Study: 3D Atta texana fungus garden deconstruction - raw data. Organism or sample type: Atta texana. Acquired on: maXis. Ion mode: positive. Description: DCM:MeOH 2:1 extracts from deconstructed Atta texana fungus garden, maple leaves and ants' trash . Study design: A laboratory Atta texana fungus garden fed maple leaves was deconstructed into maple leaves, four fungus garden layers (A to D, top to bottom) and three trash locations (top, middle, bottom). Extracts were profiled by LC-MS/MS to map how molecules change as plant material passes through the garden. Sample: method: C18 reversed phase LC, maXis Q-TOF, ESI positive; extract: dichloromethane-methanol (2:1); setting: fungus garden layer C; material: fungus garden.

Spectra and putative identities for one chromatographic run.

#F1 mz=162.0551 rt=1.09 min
[116.050,0.34] = C8H6N+ loss of CH2O2
[116.969,0.05]
[117.056,0.05]
[118.052,0.03]
[118.070,0.03]
[120.045,0.05] = C7H6NO+ loss of C2H2O
[121.044,0.05]
[122.978,0.02]
[124.085,0.03]
[128.990,0.02]
[131.972,0.02]
[134.063,0.04]
[136.955,0.03]
[144.051,0.08]
[145.049,0.05]
[162.056,1.00] = C9H8NO2+ (precursor)
-> C9H8NO2+; most likely C9H7NO2 as [M+H]+. No structure assigned. Estimated probability 0.93.
Ranked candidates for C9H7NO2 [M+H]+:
2,8-Quinolinediol, O=c1ccc2cccc(O)c2[nH]1 (19%)
1,5-isoquinolinediol, O=c1[nH]ccc2c(O)cccc12 (4%)
8-hydroxyquinoline N-oxide, [O-][n+]1cccc2cccc(O)c21 (4%)
other (73%)

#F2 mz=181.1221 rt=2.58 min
[97.065,0.05] = C6H9O+ loss of C5H8O
[103.055,0.18] = C8H7+ loss of C3H10O2
[105.070,0.75] = C8H9+ loss of C3H8O2
[106.074,0.11]
[107.086,0.13] = C8H11+ loss of C3H6O2
[108.091,0.03]
[116.058,0.03]
[119.085,0.16] = C9H11+ loss of C2H6O2
[120.089,0.03]
[121.045,0.04]
[121.066,0.04]
[121.102,1.00] = C9H13+ loss of C2H4O2
[122.104,0.15]
[123.080,0.11] = C8H11O+ loss of C3H6O
[133.075,0.14]
[133.102,0.05] = C10H13+ loss of CH4O2
[135.116,0.09] = C10H15+ loss of CH2O2
-> Ion formula C11H17O2+; adduct and structure open. Estimated probability 0.99.

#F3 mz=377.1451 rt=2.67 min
[172.087,0.09] = C10H10N3+
[198.067,0.04]
[200.080,0.05]
[216.078,0.09]
[243.087,1.00]
[244.091,0.14]
[377.143,0.22] = C17H21N4O6+ (precursor)
-> Riboflavin, Cc1cc2nc3c(=O)[nH]c(=O)nc-3n(CC(O)C(O)C(O)CO)c2cc1C; C17H20N4O6, [M+H]+. No standard was run. Likely class: Pteridines and derivatives. Estimated probability 0.92.
Ranked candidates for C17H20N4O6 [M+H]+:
Riboflavin, Cc1cc2nc3c(=O)[nH]c(=O)nc-3n(CC(O)C(O)C(O)CO)c2cc1C (92%)
other (8%)

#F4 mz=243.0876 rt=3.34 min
[109.100,0.09]
[119.084,0.10]
[130.063,0.09]
[135.015,0.08]
[141.069,0.07]
[145.076,0.20] = C9H9N2+ loss of C3H2N2O2
[161.094,0.07]
[170.071,0.19] = C10H8N3+ loss of C2H3NO2
[172.086,0.78] = C10H10N3+ loss of C2HNO2
[173.084,0.09]
[197.061,0.08]
[198.065,0.40] = C11H8N3O+ loss of CH3NO
[200.083,0.11] = C11H10N3O+ loss of HNCO
[213.054,0.06]
[216.077,1.00] = C11H10N3O2+ loss of HCN
[217.079,0.21]
[218.087,0.06]
[243.088,0.65] = C12H11N4O2+ (precursor)
-> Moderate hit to lumichrome, Cc1cc2nc3nc(O)nc(O)c3nc2cc1C; C12H10N4O2 as [M+H]+. The formula is firmer than the structure.

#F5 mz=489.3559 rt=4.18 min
[109.100,0.25] = C8H13+
[121.102,0.36] = C9H13+
[133.102,0.27] = C10H13+
[135.118,0.34]
[145.100,0.36]
[147.117,0.27] = C11H15+
[159.116,0.26] = C12H15+
[161.132,0.25] = C12H17+
[173.135,0.30]
[175.148,0.40] = C13H19+
[177.164,0.25] = C13H21+
[187.148,0.63] = C14H19+
[199.146,0.22]
[205.158,0.80] = C14H21O+
[223.169,0.35] = C14H23O2+
[233.152,0.21]
[247.170,0.29] = C16H23O2+
[489.356,1.00] = C30H49O5+ (precursor)
-> Ion formula C30H49O5+; adduct and structure open. Likely class: Prenol lipids. Estimated probability 1.00.
